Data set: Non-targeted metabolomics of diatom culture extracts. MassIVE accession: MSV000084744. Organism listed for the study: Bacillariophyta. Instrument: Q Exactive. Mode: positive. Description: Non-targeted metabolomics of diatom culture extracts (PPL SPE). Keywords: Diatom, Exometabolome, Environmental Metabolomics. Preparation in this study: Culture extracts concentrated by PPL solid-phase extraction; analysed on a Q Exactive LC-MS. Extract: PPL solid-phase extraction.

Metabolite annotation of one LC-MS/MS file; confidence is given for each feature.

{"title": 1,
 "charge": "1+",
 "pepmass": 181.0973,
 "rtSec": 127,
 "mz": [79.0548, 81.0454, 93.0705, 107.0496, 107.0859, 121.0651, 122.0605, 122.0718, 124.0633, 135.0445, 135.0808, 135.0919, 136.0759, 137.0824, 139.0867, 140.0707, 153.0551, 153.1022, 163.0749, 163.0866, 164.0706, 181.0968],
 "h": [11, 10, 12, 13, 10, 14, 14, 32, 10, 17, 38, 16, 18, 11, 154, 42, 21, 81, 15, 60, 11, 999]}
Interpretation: Ion formula C9H13N2O2+; adduct and structure open. Confidence 1.00.
Peaks:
  79.0548 C6H7+
  81.0454 C4H5N2+
  93.0705 C7H9+ (C2H4N2O2 lost)
  107.0496 C7H7O+ (C2H6N2O lost)
  107.0859 C8H11+ (CH2N2O2 lost)
  121.0651 C8H9O+ (CH4N2O lost)
  122.0605 C7H8NO+ (C2H5NO lost)
  135.0445 C8H7O2+ (CH6N2 lost)
  135.0919 C8H11N2+ (CH2O2 lost)
  136.0759 C8H10NO+ (CH3NO lost)
  139.0867 C7H11N2O+ (C2H2O lost)
  140.0707 C7H10NO2+ (C2H3N lost)
  153.1022 C8H13N2O+ (CO lost)
  163.0866 C9H11N2O+ (H2O lost)
  164.0706 C9H10NO2+ (NH3 lost)
  181.0968 precursor

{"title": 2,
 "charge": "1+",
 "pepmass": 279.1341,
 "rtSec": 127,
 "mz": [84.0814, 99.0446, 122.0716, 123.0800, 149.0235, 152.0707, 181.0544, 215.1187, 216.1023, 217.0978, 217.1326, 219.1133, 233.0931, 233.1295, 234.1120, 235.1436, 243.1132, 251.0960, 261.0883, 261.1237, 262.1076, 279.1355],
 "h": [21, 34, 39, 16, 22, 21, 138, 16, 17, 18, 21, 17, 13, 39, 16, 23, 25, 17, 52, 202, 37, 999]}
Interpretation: Ion formula C14H19N2O4+; adduct and structure open. Confidence 0.91.
Peaks:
  84.0814 C5H10N+
  99.0446 C5H7O2+
  149.0235 C8H5O3+
  152.0707 C8H10NO2+
  215.1187 C13H15N2O+ (CH2O2 + H2O lost)
  216.1023 C13H14NO2+ (CH5NO2 lost)
  217.0978 C12H13N2O2+ (C2H6O2 lost)
  219.1133 C12H15N2O2+ (C2H4O2 lost)
  233.0931 C12H13N2O3+ (C2H6O lost)
  233.1295 C13H17N2O2+ (CH2O2 lost)
  234.1120 C13H16NO3+ (CH3NO lost)
  235.1436 C13H19N2O2+ (CO2 lost)
  243.1132 C14H15N2O2+ (2 H2O lost)
  261.1237 C14H17N2O3+ (H2O lost)
  262.1076 C14H16NO4+ (NH3 lost)
  279.1355 precursor

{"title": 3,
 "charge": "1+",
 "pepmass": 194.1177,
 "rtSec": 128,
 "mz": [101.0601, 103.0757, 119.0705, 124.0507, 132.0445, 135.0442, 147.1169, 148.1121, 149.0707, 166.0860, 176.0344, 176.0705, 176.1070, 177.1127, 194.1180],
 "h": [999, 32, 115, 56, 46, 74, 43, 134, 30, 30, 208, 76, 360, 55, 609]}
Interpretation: Ion formula C11H16NO2+; adduct and structure open. Confidence 1.00.
Peaks:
  101.0601 C5H9O2+ (C6H7N lost)
  132.0445 C8H6NO+ (C3H10O lost)
  135.0442 C8H7O2+ (C3H9N lost)
  148.1121 C10H14N+ (CH2O2 lost)
  176.1070 C11H14NO+ (H2O lost)
  194.1180 precursor

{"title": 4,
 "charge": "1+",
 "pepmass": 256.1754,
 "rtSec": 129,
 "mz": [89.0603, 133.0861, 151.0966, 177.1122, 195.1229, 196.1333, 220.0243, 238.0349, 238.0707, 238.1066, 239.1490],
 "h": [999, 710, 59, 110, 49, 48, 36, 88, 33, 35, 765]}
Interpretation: C10H22O6, seen as [M+NH4]+; assigned to pentaethylene glycol, OCCOCCOCCOCCOCCO. Likely class: Organooxygen compounds. Confidence 0.91.
Structure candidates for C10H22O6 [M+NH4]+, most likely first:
  0.91 pentaethylene glycol, OCCOCCOCCOCCOCCO
  0.09 other
Peaks:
  89.0603 C4H9O2+
  133.0861 C6H13O3+
  151.0966 C6H15O4+
  177.1122 C8H17O4+ (C2H9NO2 lost)
  195.1229 C8H19O5+ (C2H7NO lost)
  239.1490 C10H23O6+ (NH3 lost)

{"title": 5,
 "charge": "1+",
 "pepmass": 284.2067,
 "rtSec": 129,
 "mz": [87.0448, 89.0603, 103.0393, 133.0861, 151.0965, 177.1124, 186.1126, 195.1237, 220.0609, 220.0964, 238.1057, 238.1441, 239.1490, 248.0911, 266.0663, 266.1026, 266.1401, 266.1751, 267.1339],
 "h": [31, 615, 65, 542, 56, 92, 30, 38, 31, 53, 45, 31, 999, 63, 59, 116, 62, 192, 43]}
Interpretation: C12H30NO6+; most likely C12H26O6 as [M+NH4]+. No structure assigned. Likely class: Organooxygen compounds. Confidence 0.92.
Structure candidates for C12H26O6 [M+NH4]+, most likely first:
  0.41 3,6,9,12,15-Pentaoxaheptadecan-1-ol, CCOCCOCCOCCOCCOCCO
  0.59 other
Peaks:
  89.0603 C4H9O2+
  103.0393 C4H7O3+
  133.0861 C6H13O3+
  151.0965 C6H15O4+
  239.1490 C10H23O6+ (C2H7N lost)

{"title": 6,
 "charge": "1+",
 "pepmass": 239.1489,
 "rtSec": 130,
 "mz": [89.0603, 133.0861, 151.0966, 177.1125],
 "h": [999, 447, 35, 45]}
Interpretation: Ion formula C10H23O6+; adduct and structure open. Likely class: Organooxygen compounds. Confidence 1.00.
Peaks:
  89.0603 C4H9O2+
  133.0861 C6H13O3+
  177.1125 C8H17O4+ (C2H6O2 lost)

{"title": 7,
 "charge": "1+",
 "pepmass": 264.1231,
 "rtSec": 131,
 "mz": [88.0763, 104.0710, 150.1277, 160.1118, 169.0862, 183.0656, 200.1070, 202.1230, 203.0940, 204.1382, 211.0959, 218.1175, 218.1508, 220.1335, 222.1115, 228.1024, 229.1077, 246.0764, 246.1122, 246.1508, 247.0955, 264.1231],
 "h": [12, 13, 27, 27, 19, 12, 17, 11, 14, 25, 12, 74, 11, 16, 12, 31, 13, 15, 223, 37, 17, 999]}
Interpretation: Ion formula C14H18NO4+; adduct and structure open. Confidence 1.00.
Peaks:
  88.0763 C4H10NO+
  104.0710 C4H10NO2+
  150.1277 C10H16N+
  160.1118 C11H14N+
  169.0862 C9H13O3+ (C5H5NO lost)
  183.0656 C9H11O4+ (C5H7N lost)
  200.1070 C13H14NO+ (CH2O2 + H2O lost)
  202.1230 C13H16NO+ (CH2O3 lost)
  218.1175 C13H16NO2+ (CH2O2 lost)
  220.1335 C13H18NO2+ (CO2 lost)
  228.1024 C14H14NO2+ (2 H2O lost)
  246.1122 C14H16NO3+ (H2O lost)
  264.1231 precursor

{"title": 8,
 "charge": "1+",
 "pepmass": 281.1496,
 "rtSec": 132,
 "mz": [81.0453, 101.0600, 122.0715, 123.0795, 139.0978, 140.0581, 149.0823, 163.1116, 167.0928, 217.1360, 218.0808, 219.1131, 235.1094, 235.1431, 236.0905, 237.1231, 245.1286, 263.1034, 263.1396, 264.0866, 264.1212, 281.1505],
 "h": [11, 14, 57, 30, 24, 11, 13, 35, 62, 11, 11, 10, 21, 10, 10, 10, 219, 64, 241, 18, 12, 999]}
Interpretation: Ion formula C14H21N2O4+; adduct and structure open. Confidence 0.99.
Structure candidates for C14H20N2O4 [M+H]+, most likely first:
  0.15 NCCCC(NC(Cc1ccccc1)C(=O)O)C(=O)O
  0.09 2,5-bis(propylamino)terephthalic acid, CCCNc1cc(C(=O)O)c(NCCC)cc1C(=O)O
  0.76 other
Peaks:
  81.0453 C4H5N2+
  101.0600 C5H9O2+
  163.1116 C11H15O+
  218.0808 C12H12NO3+ (C2H9NO lost)
  219.1131 C12H15N2O2+ (C2H6O2 lost)
  237.1231 C12H17N2O3+ (C2H4O lost)
  245.1286 C14H17N2O2+ (2 H2O lost)
  263.1396 C14H19N2O3+ (H2O lost)
  281.1505 precursor

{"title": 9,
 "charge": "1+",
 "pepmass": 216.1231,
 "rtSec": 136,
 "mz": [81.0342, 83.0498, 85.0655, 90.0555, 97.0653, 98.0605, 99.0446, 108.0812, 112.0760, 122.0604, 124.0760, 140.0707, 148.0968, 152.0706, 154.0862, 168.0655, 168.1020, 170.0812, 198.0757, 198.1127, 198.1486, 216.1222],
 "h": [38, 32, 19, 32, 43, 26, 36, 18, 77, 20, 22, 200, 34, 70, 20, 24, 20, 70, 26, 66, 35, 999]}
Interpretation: Ion formula C10H18NO4+; adduct and structure open. Confidence 1.00.
Peaks:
  81.0342 C5H5O+
  83.0498 C5H7O+
  85.0655 C5H9O+
  90.0555 C3H8NO2+
  97.0653 C6H9O+
  98.0605 C5H8NO+
  99.0446 C5H7O2+
  108.0812 C7H10N+
  112.0760 C6H10NO+
  122.0604 C7H8NO+ (C3H10O3 lost)
  124.0760 C7H10NO+ (C3H8O3 lost)
  140.0707 C7H10NO2+ (C3H8O2 lost)
  148.0968 C6H14NO3+ (C4H4O lost)
  152.0706 C8H10NO2+ (C2H8O2 lost)
  154.0862 C8H12NO2+ (C2H6O2 lost)
  168.0655 C8H10NO3+ (C2H8O lost)
  168.1020 C9H14NO2+ (CH4O2 lost)
  170.0812 C8H12NO3+ (C2H6O lost)
  198.1127 C10H16NO3+ (H2O lost)
  216.1222 precursor

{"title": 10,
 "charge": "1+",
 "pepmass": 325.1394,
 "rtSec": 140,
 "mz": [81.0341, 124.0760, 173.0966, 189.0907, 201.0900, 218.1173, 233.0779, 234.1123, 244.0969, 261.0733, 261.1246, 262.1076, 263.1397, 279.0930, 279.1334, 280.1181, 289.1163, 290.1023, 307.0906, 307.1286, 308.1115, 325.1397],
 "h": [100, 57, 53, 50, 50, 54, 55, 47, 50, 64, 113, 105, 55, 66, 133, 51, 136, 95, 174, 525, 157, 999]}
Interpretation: Ion formula C15H21N2O6+; adduct and structure open. Confidence 0.99.
Peaks:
  81.0341 C5H5O+
  124.0760 C7H10NO+
  173.0966 C12H13O+
  189.0907 C12H13O2+
  218.1173 C13H16NO2+
  233.0779 C8H13N2O6+ (C7H8 lost)
  234.1123 C13H16NO3+ (C2H5NO3 lost)
  244.0969 C14H14NO3+ (CH7NO3 lost)
  261.1246 C14H17N2O3+ (CH2O2 + H2O lost)
  262.1076 C14H16NO4+ (CH5NO2 lost)
  263.1397 C14H19N2O3+ (CH2O3 lost)
  280.1181 C14H18NO5+ (CH3NO lost)
  290.1023 C15H16NO5+ (H2O + NH3 lost)
  307.1286 C15H19N2O5+ (H2O lost)
  325.1397 precursor

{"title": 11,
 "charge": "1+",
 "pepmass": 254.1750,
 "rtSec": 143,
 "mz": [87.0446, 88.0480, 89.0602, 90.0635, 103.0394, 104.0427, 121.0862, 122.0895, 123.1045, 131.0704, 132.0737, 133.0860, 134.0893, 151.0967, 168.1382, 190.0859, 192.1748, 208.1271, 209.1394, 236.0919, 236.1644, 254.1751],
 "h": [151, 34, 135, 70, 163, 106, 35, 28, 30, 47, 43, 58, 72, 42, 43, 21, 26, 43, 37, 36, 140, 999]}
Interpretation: Ion formula C14H24NO3+; adduct and structure open. Confidence 0.97.
Peaks:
  87.0446 C4H7O2+
  103.0394 C4H7O3+
  131.0704 C6H11O3+
  168.1382 C10H18NO+ (C4H6O2 lost)
  192.1748 C13H22N+ (CH2O3 lost)
  236.1644 C14H22NO2+ (H2O lost)
  254.1751 precursor

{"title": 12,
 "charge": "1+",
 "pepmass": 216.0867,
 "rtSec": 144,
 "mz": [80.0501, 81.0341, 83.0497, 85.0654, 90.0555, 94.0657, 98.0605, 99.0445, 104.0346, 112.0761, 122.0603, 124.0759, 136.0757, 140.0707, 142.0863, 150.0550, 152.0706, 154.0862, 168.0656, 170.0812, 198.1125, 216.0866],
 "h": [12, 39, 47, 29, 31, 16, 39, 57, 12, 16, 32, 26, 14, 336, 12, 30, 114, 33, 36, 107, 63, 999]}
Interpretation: Ion formula C9H14NO5+; adduct and structure open. Confidence 1.00.
Peaks:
  81.0341 C5H5O+
  83.0497 C5H7O+
  85.0654 C5H9O+
  90.0555 C3H8NO2+
  94.0657 C6H8N+
  98.0605 C5H8NO+
  99.0445 C5H7O2+
  112.0761 C6H10NO+
  122.0603 C7H8NO+ (C2H6O4 lost)
  124.0759 C7H10NO+ (C2H4O4 lost)
  136.0757 C8H10NO+ (CH4O4 lost)
  140.0707 C7H10NO2+ (C2H4O3 lost)
  150.0550 C8H8NO2+ (CH6O3 lost)
  152.0706 C8H10NO2+ (CH2O2 + H2O lost)
  154.0862 C8H12NO2+ (CH2O3 lost)
  168.0656 C8H10NO3+ (CH4O2 lost)
  170.0812 C8H12NO3+ (CH2O2 lost)
  216.0866 precursor

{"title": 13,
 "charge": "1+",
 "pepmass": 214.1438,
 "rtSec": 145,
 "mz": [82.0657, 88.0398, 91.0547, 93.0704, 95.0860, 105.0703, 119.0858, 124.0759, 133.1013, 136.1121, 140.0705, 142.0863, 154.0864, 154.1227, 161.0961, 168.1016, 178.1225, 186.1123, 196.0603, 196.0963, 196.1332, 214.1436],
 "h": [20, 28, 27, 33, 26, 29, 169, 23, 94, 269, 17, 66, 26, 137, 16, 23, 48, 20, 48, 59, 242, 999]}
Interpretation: Ion formula C11H20NO3+; adduct and structure open. Confidence 1.00.
Peaks:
  82.0657 C5H8N+
  88.0398 C3H6NO2+
  91.0547 C7H7+
  93.0704 C7H9+
  95.0860 C7H11+
  105.0703 C8H9+
  119.0858 C9H11+ (C2H9NO3 lost)
  124.0759 C7H10NO+ (C4H10O2 lost)
  133.1013 C10H13+ (CH7NO3 lost)
  136.1121 C9H14N+ (C2H6O3 lost)
  140.0705 C7H10NO2+ (C4H10O lost)
  142.0863 C7H12NO2+ (C4H8O lost)
  154.0864 C8H12NO2+ (C3H8O lost)
  154.1227 C9H16NO+ (C2H4O2 lost)
  161.0961 C11H13O+ (2 H2O + NH3 lost)
  168.1016 C9H14NO2+ (C2H6O lost)
  178.1225 C11H16NO+ (2 H2O lost)
  186.1123 C9H16NO3+ (C2H4 lost)
  196.1332 C11H18NO2+ (H2O lost)
  214.1436 precursor

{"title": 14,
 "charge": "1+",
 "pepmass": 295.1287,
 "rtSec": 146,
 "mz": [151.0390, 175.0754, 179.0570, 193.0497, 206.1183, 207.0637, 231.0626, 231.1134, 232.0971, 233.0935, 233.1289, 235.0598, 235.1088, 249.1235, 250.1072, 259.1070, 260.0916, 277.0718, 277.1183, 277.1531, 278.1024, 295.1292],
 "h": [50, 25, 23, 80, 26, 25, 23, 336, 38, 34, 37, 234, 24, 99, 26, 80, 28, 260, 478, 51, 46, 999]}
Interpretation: Ion formula C14H19N2O5+; adduct and structure open. Confidence 1.00.
Peaks:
  151.0390 C8H7O3+
  175.0754 C11H11O2+
  193.0497 C10H9O4+
  206.1183 C12H16NO2+ (C2H3NO3 lost)
  231.1134 C13H15N2O2+ (CH2O2 + H2O lost)
  232.0971 C13H14NO3+ (CH5NO2 lost)
  233.0935 C12H13N2O3+ (C2H6O2 lost)
  233.1289 C13H17N2O2+ (CH2O3 lost)
  235.0598 C12H11O5+ (C2H8N2 lost)
  235.1088 C12H15N2O3+ (C2H4O2 lost)
  249.1235 C13H17N2O3+ (CH2O2 lost)
  250.1072 C13H16NO4+ (CH3NO lost)
  260.0916 C14H14NO4+ (H2O + NH3 lost)
  277.1183 C14H17N2O4+ (H2O lost)
  278.1024 C14H16NO5+ (NH3 lost)
  295.1292 precursor

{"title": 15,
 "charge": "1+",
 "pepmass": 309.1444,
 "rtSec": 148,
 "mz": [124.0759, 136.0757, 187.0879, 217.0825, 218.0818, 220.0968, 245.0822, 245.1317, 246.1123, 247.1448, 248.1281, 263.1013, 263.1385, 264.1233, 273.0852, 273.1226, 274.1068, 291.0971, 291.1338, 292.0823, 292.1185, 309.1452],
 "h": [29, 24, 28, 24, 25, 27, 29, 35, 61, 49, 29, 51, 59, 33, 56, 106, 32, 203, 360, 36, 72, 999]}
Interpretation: Ion formula C15H21N2O5+; adduct and structure open. Confidence 0.99.
Peaks:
  124.0759 C7H10NO+
  136.0757 C8H10NO+
  187.0879 C11H11N2O+
  217.0825 C8H13N2O5+ (C7H8 lost)
  218.0818 C12H12NO3+ (C3H9NO2 lost)
  220.0968 C12H14NO3+ (C3H7NO2 lost)
  245.0822 C14H13O4+ (CH8N2O lost)
  246.1123 C14H16NO3+ (CH5NO2 lost)
  247.1448 C14H19N2O2+ (CH2O3 lost)
  248.1281 C14H18NO3+ (CH3NO2 lost)
  264.1233 C14H18NO4+ (CH3NO lost)
  291.1338 C15H19N2O4+ (H2O lost)
  292.1185 C15H18NO5+ (NH3 lost)
  309.1452 precursor

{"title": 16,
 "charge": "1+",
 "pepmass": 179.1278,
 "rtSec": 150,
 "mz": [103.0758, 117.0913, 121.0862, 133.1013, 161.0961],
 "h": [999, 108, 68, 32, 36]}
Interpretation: Ion formula C8H19O4+; adduct and structure open. Confidence 1.00.
Peaks:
  103.0758 C5H11O2+ (C3H8O2 lost)
  117.0913 C6H13O2+ (C2H6O2 lost)

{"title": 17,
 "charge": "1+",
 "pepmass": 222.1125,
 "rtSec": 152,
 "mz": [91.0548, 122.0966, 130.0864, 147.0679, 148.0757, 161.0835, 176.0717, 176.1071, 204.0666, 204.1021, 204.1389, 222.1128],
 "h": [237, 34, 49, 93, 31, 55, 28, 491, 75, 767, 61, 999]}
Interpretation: C12H16NO3+; most likely C12H15NO3 as [M+H]+. No structure assigned. Confidence 0.88.
Peaks:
  91.0548 C7H7+
  122.0966 C8H12N+
  130.0864 C6H12NO2+ (C6H4O lost)
  147.0679 C9H9NO+•
  176.1071 C11H14NO+ (CH2O2 lost)
  204.1021 C12H14NO2+ (H2O lost)
  222.1128 precursor

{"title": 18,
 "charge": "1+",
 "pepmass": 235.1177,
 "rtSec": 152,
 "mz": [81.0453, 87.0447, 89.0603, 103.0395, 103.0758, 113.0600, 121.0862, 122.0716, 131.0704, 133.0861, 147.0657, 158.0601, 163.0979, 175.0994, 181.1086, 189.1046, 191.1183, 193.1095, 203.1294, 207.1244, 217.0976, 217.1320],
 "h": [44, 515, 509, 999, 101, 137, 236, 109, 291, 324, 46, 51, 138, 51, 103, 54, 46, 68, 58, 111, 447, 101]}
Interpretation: Ion formula C10H19O6+; adduct and structure open. Confidence 0.99.
Structure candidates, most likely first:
  0.12 O=C1COCCOCCOCCOCCO1 as [M+H]+ (in silico)
  0.05 O=C(CO)OCCOCCOCCOCCO as [M+H-H2O]+
  0.83 other
Peaks:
  87.0447 C4H7O2+
  89.0603 C4H9O2+
  103.0395 C4H7O3+
  103.0758 C5H11O2+
  113.0600 C6H9O2+
  131.0704 C6H11O3+
  133.0861 C6H13O3+
  147.0657 C6H11O4+ (C4H8O2 lost)

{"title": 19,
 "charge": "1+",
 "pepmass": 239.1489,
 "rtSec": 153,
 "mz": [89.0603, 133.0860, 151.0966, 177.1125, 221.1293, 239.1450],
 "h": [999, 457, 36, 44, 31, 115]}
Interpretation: Ion formula C10H23O6+; adduct and structure open. Likely class: Organooxygen compounds. Confidence 1.00.
Peaks:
  89.0603 C4H9O2+
  133.0860 C6H13O3+
  177.1125 C8H17O4+ (C2H6O2 lost)

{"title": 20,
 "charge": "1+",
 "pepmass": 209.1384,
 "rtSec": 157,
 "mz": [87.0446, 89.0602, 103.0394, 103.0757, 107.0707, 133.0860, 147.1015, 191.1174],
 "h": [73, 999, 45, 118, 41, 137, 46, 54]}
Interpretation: Ion formula C9H21O5+; adduct and structure open. Likely class: Organooxygen compounds. Confidence 1.00.
Peaks:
  87.0446 C4H7O2+
  89.0602 C4H9O2+
  103.0394 C4H7O3+
  103.0757 C5H11O2+
  107.0707 C4H11O3+
  133.0860 C6H13O3+ (C3H8O2 lost)
  147.1015 C7H15O3+ (C2H6O2 lost)
